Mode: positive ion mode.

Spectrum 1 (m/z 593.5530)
83.0861/25.34% (C6H11+)|97.1020/33.86% (C7H13+)|121.1028/21.07% (C9H13+)
149.1326/18.40% (C11H17+)|163.1450/19.47%|247.2449/53.32% (C18H31+)
265.2538/100.00% (C18H33O+)|311.2970/82.13% (C20H39O2+)|590.5211/18.66%
591.3951/19.47%
Result: The ion is C38H73O4+. Likely class: Fatty Acyls. (p = 0.93). Observed at 462 s.

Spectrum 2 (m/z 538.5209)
252.2706/8.17% (C17H34N+)|264.2704/100.00% (C18H34N+)|265.2720/22.30%
281.3005/2.55%|282.2810/20.73% (C18H36NO+)|283.2876/4.81%
299.3017/3.73%|502.5052/5.85%|520.5101/22.50% (C34H66NO2+ loss of H2O)
521.5128/7.56%
Result: Level 3: Cer 18:1;O2/16:0 | C34H67NO3 | [M+H]+. Observed at 588 s.

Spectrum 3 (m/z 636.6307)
151.1489/6.69% (C11H19+)|250.2472/9.72%|252.2779/6.87%
264.2704/100.00% (C18H34N+)|265.2770/21.33%|282.2803/11.95% (C18H36NO+)
600.6120/9.37% (C41H78NO+ loss of 2 H2O)|618.6181/32.64% (C41H80NO2+ loss of H2O)|619.6217/13.65%
620.6458/8.21%
Result: Level 3: Cer 18:1;O2/23:0 | C41H81NO3 | [M+H]+. Double-bond positions are not determined. Observed at 578 s.

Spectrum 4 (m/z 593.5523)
95.0875/16.24%|97.1010/18.09% (C7H13+)|109.1017/17.20% (C8H13+)
111.1175/15.64% (C8H15+)|121.1014/23.94% (C9H13+)|149.1357/17.20%
247.2439/52.54% (C18H31+)|265.2555/82.67% (C18H33O+)|311.2962/100.00% (C20H39O2+)
312.2993/30.54%
Result: The ion is C38H73O4+. Likely class: Fatty Acyls. (p = 0.99). Observed at 594 s.

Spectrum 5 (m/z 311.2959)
81.0700/37.26% (C6H9+)|83.0850/67.29% (C6H11+)|93.0686/26.17%
107.0860/27.86% (C8H11+)|111.1166/35.57% (C8H15+)|121.1013/39.55% (C9H13+)
135.1189/79.00%|149.1335/51.51% (C11H17+)|247.2436/100.00% (C18H31+ loss of C2H8O2)
265.2556/89.40% (C18H33O+ loss of C2H6O)
Result: C20H39O2+; most likely C20H38O2 as [M+H]+. No structure assigned. (p = 0.96). Observed at 435 s.

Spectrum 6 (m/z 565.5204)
83.0847/14.33% (C6H11+)|97.1022/17.21% (C7H13+)|109.1006/12.59% (C8H13+)
247.2438/22.39% (C18H31+)|265.2539/100.00% (C18H33O+)|282.2815/15.71%
283.2678/22.45%|310.3125/17.98%|311.2943/14.69% (C20H39O2+)
529.5030/12.68% (C36H65O2+ loss of 2 H2O)
Result: The ion is C36H69O4+. (p = 0.98). Observed at 592 s.

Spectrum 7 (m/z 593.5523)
81.0697/13.49% (C6H9+)|83.0855/20.80% (C6H11+)|107.0861/16.50% (C8H11+)
111.1165/21.09% (C8H15+)|247.2432/45.34% (C18H31+)|248.2443/13.06%
265.2538/46.34% (C18H33O+)|311.2966/100.00% (C20H39O2+)|590.5169/30.57%
591.5266/19.95%
Result: The ion is C38H73O4+. Likely class: Fatty Acyls. (p = 0.92). Observed at 463 s.

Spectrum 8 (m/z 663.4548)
251.0503/25.90%|327.0797/58.54%|383.1423/65.82% (C22H24O4P+)
439.2053/100.00% (C26H32O4P+)|440.2075/22.01%|495.2659/89.89% (C30H40O4P+)
551.3353/45.43%|607.3910/80.81% (C38H56O4P+ loss of C4H8)|608.3968/27.42%
663.4528/44.19% (C42H64O4P+ precursor)
Result: C42H63O4P, [M+H]+: Tris(2,4-di-tert-butylphenyl)phosphate or an isomer (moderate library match). CC(C)(C)c1ccc(OP(=O)(Oc2ccc(C(C)(C)C)cc2C(C)(C)C)Oc2ccc(C(C)(C)C)cc2C(C)(C)C)c(C(C)(C)C)c1. Observed at 546 s.

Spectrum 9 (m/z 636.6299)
108.0858/6.07%|117.0926/6.02% (C6H13O2+)|250.2551/8.47% (C17H32N+)
252.2699/10.76% (C17H34N+)|264.2681/100.00% (C18H34N+)|265.2742/17.05%
282.2809/7.35% (C18H36NO+)|618.6251/27.49% (C41H80NO2+ loss of H2O)|619.6094/5.86% (C41H79O3+ loss of NH3)
620.6394/10.44%
Result: Fragments are those of a ceramide. Mass fits Cer 18:1;O2/23:0, C41H81NO3, as [M+H]+. Observed at 579 s.

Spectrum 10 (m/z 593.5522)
117.0914/33.98% (C6H13O2+)|149.1339/20.69% (C11H17+)|157.1251/17.85%
247.2427/54.15% (C18H31+)|265.2549/58.45% (C18H33O+)|309.3301/18.29%
310.3121/63.77%|311.2974/100.00% (C20H39O2+)|312.2978/32.64%
327.3420/32.20%
Result: The ion is C38H73O4+. Likely class: Fatty Acyls. (p = 0.98). Observed at 555 s.

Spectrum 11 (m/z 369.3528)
81.0703/23.51% (C6H9+)|95.0860/29.57% (C7H11+)|105.0704/28.86% (C8H9+)
109.1010/20.06% (C8H13+)|111.1178/16.69% (C8H15+)|133.1026/18.15% (C10H13+)
135.1173/31.15% (C10H15+)|147.1176/40.65% (C11H15+)|161.1339/50.00% (C12H17+)
369.3503/100.00% (C27H45+ precursor)
Result: The ion is C27H45+. Likely class: Steroids and steroid derivatives. (p = 1.00). Observed at 567 s.

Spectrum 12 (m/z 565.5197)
81.0692/22.75% (C6H9+)|83.0863/29.53% (C6H11+)|85.1013/27.11% (C6H13+)
95.0861/21.69% (C7H11+)|135.1181/51.36% (C10H15+)|247.2412/60.73% (C18H31+)
248.2474/20.80%|265.2523/100.00% (C18H33O+)|283.2675/25.31%
310.3127/26.67%
Result: The ion is C36H69O4+. Likely class: Fatty Acyls. (p = 0.95). Observed at 583 s.

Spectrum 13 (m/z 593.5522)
83.0857/10.47% (C6H11+)|121.1013/16.43% (C9H13+)|135.1184/13.62% (C10H15+)
149.1329/11.49% (C11H17+)|247.2449/47.68%|264.2694/21.86%
265.2551/78.56% (C18H33O+)|266.2565/12.74%|311.2963/100.00% (C20H39O2+)
312.3008/24.32%
Result: The ion is C38H73O4+. Likely class: Fatty Acyls. (p = 0.99). Observed at 523 s.

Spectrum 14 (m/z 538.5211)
81.0709/5.61% (C6H9+)|95.0855/4.88% (C7H11+)|252.2724/9.45%
264.2705/100.00% (C18H34N+)|265.2689/23.28%|282.2798/24.91% (C18H36NO+)
283.2832/9.34%|502.4988/5.78% (C34H64NO+ loss of 2 H2O)|520.5090/16.41% (C34H66NO2+ loss of H2O)
521.5143/9.93%
Result: [M+H]+ of Cer 18:1;O2/16:0, C34H67NO3 (rule-based lipid annotation). Double-bond positions are not determined. Observed at 587 s.

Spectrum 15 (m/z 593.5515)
81.0696/10.63% (C6H9+)|95.0856/10.24% (C7H11+)|97.1015/13.93% (C7H13+)
121.1021/9.84% (C9H13+)|247.2434/50.05% (C18H31+)|264.2700/17.87%
265.2547/71.88% (C18H33O+)|266.2574/15.14%|311.2963/100.00% (C20H39O2+)
312.3015/21.09%
Result: The ion is C38H73O4+. Likely class: Fatty Acyls. (p = 0.99). Observed at 524 s.

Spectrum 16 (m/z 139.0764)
85.0279/12.76% (C4H5O2+ loss of C4H6)|95.0865/14.17% (C7H11+ loss of CO2)|97.0652/13.56% (C6H9O+ loss of C2H2O)
116.9738/3.24%|121.0642/6.68% (C8H9O+ loss of H2O)|121.0893/7.89%
122.0615/6.07%|126.9666/5.06%|133.9743/6.48%
139.0765/100.00% (C8H11O2+ precursor)
Result: C8H11O2+; most likely C8H10O2 as [M+H]+. No structure assigned. (p = 0.96). Observed at 569 s.
Candidates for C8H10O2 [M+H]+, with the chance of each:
- 3-Acetyl-2,5-dimethylfuran, CC(=O)c1cc(C)oc1C: 33%
- hexa-1,3,4-trienyl acetate, CC=C=CC=COC(C)=O: 4%
- 1,3-dimethyl-2-oxabicyclo[4.1.0]hept-3-en-5-one, CC1=CC(=O)C2CC2(C)O1: 3%
- something else: 60%

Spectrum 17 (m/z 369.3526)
81.0701/17.14% (C6H9+)|95.0860/24.12% (C7H11+)|109.1010/39.58% (C8H13+)
119.0861/16.64% (C9H11+)|121.1010/17.70% (C9H13+)|123.1175/16.99% (C9H15+)
135.1173/18.25% (C10H15+)|147.1172/56.84% (C11H15+)|161.1339/46.41% (C12H17+)
369.3523/100.00% (C27H45+ precursor)
Result: The ion is C27H45+. Likely class: Steroids and steroid derivatives. (p = 1.00). Observed at 570 s.

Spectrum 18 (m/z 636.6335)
117.0946/8.16%|250.2609/9.94%|252.2682/19.79% (C17H34N+)
264.2709/100.00% (C18H34N+)|265.2737/28.44%|282.2793/7.27% (C18H36NO+)
283.2702/14.29%|618.6212/48.46% (C41H80NO2+ loss of H2O)|619.6284/15.19%
620.6414/7.51%
Result: Head-group and chain ions give ceramide: Cer 18:1;O2/23:0, C41H81NO3, [M+H]+. Observed at 580 s.

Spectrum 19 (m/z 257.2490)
83.0874/20.47%|85.1013/95.12% (C6H13+)|89.0594/32.84%
97.0664/26.66% (C6H9O+)|97.1016/31.98% (C7H13+)|103.0762/46.90% (C5H11O2+)
117.0906/39.45% (C6H13O2+)|131.1061/18.33% (C7H15O2+)|139.1123/27.29% (C9H15O+)
257.2489/100.00% (C16H33O2+ precursor)
Result: The ion is C16H33O2+. Likely class: Fatty Acyls. (p = 0.99). Observed at 430 s.
Candidates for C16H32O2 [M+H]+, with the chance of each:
- Methyl pentadecanoate, CCCCCCCCCCCCCCC(=O)OC: 33%
- Tetradecyl acetate, CCCCCCCCCCCCCCOC(C)=O: 5%
- something else: 62%

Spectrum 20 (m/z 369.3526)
83.0849/13.34% (C6H11+)|95.0847/18.52% (C7H11+)|109.1018/27.66% (C8H13+)
135.1166/17.97% (C10H15+)|147.1173/36.11% (C11H15+)|149.1336/13.53% (C11H17+)
161.1334/30.93% (C12H17+)|175.1489/17.07% (C13H19+)|215.1821/11.93%
369.3517/100.00% (C27H45+ precursor)
Result: The ion is C27H45+. (p = 1.00). Observed at 568 s.

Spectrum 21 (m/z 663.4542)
327.0787/37.11%|383.1418/31.79% (C22H24O4P+)|439.2046/59.81% (C26H32O4P+)
440.2079/15.77%|495.2661/34.18% (C30H40O4P+)|551.3296/31.74% (C34H48O4P+)
552.3304/11.72%|607.3938/100.00% (C38H56O4P+ loss of C4H8)|608.3964/47.41%
663.4558/70.36%
Result: Tentative: Tris(2,4-di-tert-butylphenyl)phosphate (C42H63O4P, [M+H]+), CC(C)(C)c1ccc(OP(=O)(Oc2ccc(C(C)(C)C)cc2C(C)(C)C)Oc2ccc(C(C)(C)C)cc2C(C)(C)C)c(C(C)(C)C)c1, or a close isomer. Compound class: Organic phosphoric acids and derivatives. Observed at 546 s.

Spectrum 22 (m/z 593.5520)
97.1012/10.66% (C7H13+)|107.0860/10.60% (C8H11+)|135.1179/18.04% (C10H15+)
149.1343/10.13% (C11H17+)|247.2442/48.02% (C18H31+)|264.2699/13.76%
265.2546/83.30% (C18H33O+)|266.2576/16.21%|311.2965/100.00% (C20H39O2+)
312.3008/22.03%
Result: The ion is C38H73O4+. Likely class: Fatty Acyls. (p = 0.99). Observed at 523 s.

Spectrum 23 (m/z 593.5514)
107.0848/9.09% (C8H11+)|111.1162/10.30% (C8H15+)|121.1013/9.00% (C9H13+)
135.1183/14.61% (C10H15+)|247.2420/28.00% (C18H31+)|265.2552/56.93% (C18H33O+)
266.2629/12.84%|311.2966/100.00% (C20H39O2+)|312.3007/21.85%
590.5205/9.88%
Result: The ion is C38H73O4+. Likely class: Fatty Acyls. (p = 0.99). Observed at 491 s.

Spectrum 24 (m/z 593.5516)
81.0700/38.89% (C6H9+)|95.0845/26.64% (C7H11+)|97.1010/17.36% (C7H13+)
111.1168/23.36% (C8H15+)|135.1185/39.94% (C10H15+)|163.1490/21.94% (C12H19+)
247.2414/43.21% (C18H31+)|265.2565/58.35%|310.3105/18.80%
311.2967/100.00% (C20H39O2+)
Result: The ion is C38H73O4+. Likely class: Fatty Acyls. (p = 0.99). Observed at 593 s.

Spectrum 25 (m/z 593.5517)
95.0866/11.95% (C7H11+)|125.1309/10.49%|149.1347/12.46%
163.1481/15.38% (C12H19+)|247.2444/40.23% (C18H31+)|265.2541/48.32% (C18H33O+)
266.2571/12.01%|311.2952/100.00% (C20H39O2+)|312.3024/11.45%
590.5131/12.23%
Result: The ion is C38H73O4+. Likely class: Fatty Acyls. (p = 0.99). Observed at 490 s.

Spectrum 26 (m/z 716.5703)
252.2730/9.53%|264.2703/100.00% (C18H34N+)|265.2727/23.52%
282.2793/13.68% (C18H36NO+)|506.4923/9.38% (C33H64NO2+)|518.4911/29.27% (C34H64NO2+)
536.5076/31.15% (C34H66NO3+)|537.5074/18.35% (C38H65O+)|698.5609/31.05% (C40H76NO8+ loss of H2O)
699.5613/12.51%
Result: C40H78NO9+; most likely C40H77NO9 as [M+H]+. No structure assigned. Likely class: Sphingolipids. (p = 0.97). Observed at 518 s.

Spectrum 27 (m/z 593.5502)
83.0861/27.66% (C6H11+)|97.1013/24.52% (C7H13+)|111.0790/15.10%
123.1189/14.84%|149.1334/18.81% (C11H17+)|247.2435/54.83% (C18H31+)
265.2548/100.00% (C18H33O+)|310.3083/18.24%|311.2980/98.24% (C20H39O2+)
312.2978/20.75%
Result: The ion is C38H73O4+. Likely class: Fatty Acyls. (p = 0.99). Observed at 594 s.

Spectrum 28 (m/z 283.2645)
83.0867/88.96% (C6H11+)|95.0850/73.39% (C7H11+)|97.0655/72.31% (C6H9O+)
97.1022/71.24% (C7H13+)|121.1016/100.00% (C9H13+)|135.1175/97.02% (C10H15+)
139.1125/84.67% (C9H15O+)|177.1640/68.55%|191.1797/65.58%
247.2419/73.39% (C18H31+ loss of 2 H2O)
Result: The ion is C18H35O2+. (p = 1.00). Observed at 440 s.

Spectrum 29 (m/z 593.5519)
95.0851/8.95% (C7H11+)|97.1025/11.63% (C7H13+)|111.0815/9.20% (C7H11O+)
121.1013/9.95% (C9H13+)|247.2413/40.58% (C18H31+)|265.2547/66.99% (C18H33O+)
266.2544/15.80%|311.2956/100.00% (C20H39O2+)|312.2981/21.67%
590.5157/12.35%
Result: The ion is C38H73O4+. Likely class: Fatty Acyls. (p = 0.99). Observed at 493 s.

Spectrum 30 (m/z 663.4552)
251.0457/13.83%|327.0786/60.16%|383.1390/35.13% (C22H24O4P+)
439.2047/65.58% (C26H32O4P+)|495.2635/60.06% (C30H40O4P+)|551.3341/46.14% (C34H48O4P+)
552.3389/17.94%|607.3929/100.00% (C38H56O4P+ loss of C4H8)|608.3916/48.63%
663.4532/36.21% (C42H64O4P+ precursor)
Result: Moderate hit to Tris(2,4-di-tert-butylphenyl)phosphate, CC(C)(C)c1ccc(OP(=O)(Oc2ccc(C(C)(C)C)cc2C(C)(C)C)Oc2ccc(C(C)(C)C)cc2C(C)(C)C)c(C(C)(C)C)c1; C42H63O4P as [M+H]+. The formula is firmer than the structure. (Organic phosphoric acids and derivatives). Observed at 545 s.

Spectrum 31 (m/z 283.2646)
83.0855/65.28% (C6H11+)|85.1022/76.86% (C6H13+)|95.0856/62.45% (C7H11+)
97.1015/60.94% (C7H13+)|111.0803/49.61% (C7H11O+)|121.1008/100.00% (C9H13+)
125.0961/72.51% (C8H13O+)|139.1128/64.01% (C9H15O+)|247.2429/100.00% (C18H31+ loss of 2 H2O)
265.2541/55.76% (C18H33O+ loss of H2O)
Result: The ion is C18H35O2+. (p = 1.00). Observed at 439 s.
Candidates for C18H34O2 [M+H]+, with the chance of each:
- 9-(2-hexylcyclopropyl)nonanoic acid, CCCCCCC1CC1CCCCCCCCC(=O)O: 16%
- 6-(2-nonylcyclopropyl)hexanoic acid, CCCCCCCCCC1CC1CCCCCC(=O)O: 5%
- 8-(2-heptylcyclopropyl)octanoic acid, CCCCCCCC1CC1CCCCCCCC(=O)O: 4%
- something else: 75%

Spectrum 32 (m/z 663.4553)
251.0483/28.93%|327.0768/36.18% (C18H16O4P+)|383.1420/50.49% (C22H24O4P+)
439.2042/97.95% (C26H32O4P+)|495.2706/73.00% (C30H40O4P+)|496.2801/28.39%
551.3287/41.19% (C34H48O4P+)|607.3931/100.00% (C38H56O4P+ loss of C4H8)|608.3965/43.33%
663.4537/49.73% (C42H64O4P+ precursor)
Result: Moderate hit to Tris(2,4-di-tert-butylphenyl)phosphate, CC(C)(C)c1cc(C(C)(C)C)ccc1OP(=O)(Oc1ccc(C(C)(C)C)cc1C(C)(C)C)Oc1ccc(C(C)(C)C)cc1C(C)(C)C; C42H63O4P as [M+H]+. The formula is firmer than the structure. (Organic acids and derivatives > Organic phosphoric acids and derivatives). Observed at 544 s.

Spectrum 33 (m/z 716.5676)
252.2711/17.83% (C17H34N+)|264.2683/100.00% (C18H34N+)|265.2751/25.59%
282.2777/16.31% (C18H36NO+)|518.4918/51.51% (C34H64NO2+)|519.4982/13.31% (C38H63+)
536.5051/48.71% (C34H66NO3+)|537.5060/12.38%|698.5558/35.03% (C40H76NO8+ loss of H2O)
699.5605/22.09%
Result: C40H78NO9+; most likely C40H77NO9 as [M+H]+. No structure assigned. (p = 0.97). Observed at 516 s.

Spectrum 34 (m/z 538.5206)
82.0654/2.83%|252.2698/8.06% (C17H34N+)|264.2698/100.00% (C18H34N+)
265.2733/19.58%|266.2785/2.02%|282.2824/21.56% (C18H36NO+)
502.4984/5.61% (C34H64NO+ loss of 2 H2O)|503.5006/2.58%|520.5090/22.66% (C34H66NO2+ loss of H2O)
521.5162/6.72%
Result: Head-group and chain ions give ceramide: Cer 18:1;O2/16:0, C34H67NO3, [M+H]+. Observed at 590 s.

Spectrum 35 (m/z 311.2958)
81.0710/38.84% (C6H9+)|83.0844/44.34% (C6H11+)|97.1019/79.44% (C7H13+)
107.0873/41.75%|109.1020/72.66% (C8H13+)|121.1009/70.21% (C9H13+)
135.1181/43.04% (C10H15+)|163.1488/42.87% (C12H19+)|247.2462/89.01%
265.2555/100.00% (C18H33O+ loss of C2H6O)
Result: C20H39O2+; most likely C20H38O2 as [M+H]+. No structure assigned. Likely class: Fatty Acyls. (p = 0.94). Observed at 434 s.

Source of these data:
Organism: Homo sapiens
Acquired on: maXis
Preparation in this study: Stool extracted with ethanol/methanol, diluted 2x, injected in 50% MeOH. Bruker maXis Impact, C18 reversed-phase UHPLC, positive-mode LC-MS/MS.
Sample metadata: treatment: antibiotic use within <1 week; material: stool; clinical group: vaginal birth; extract: 90% EtOH
Title: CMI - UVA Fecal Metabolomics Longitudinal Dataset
Keywords: CMI, GNPS, Fecal, Metabolomics
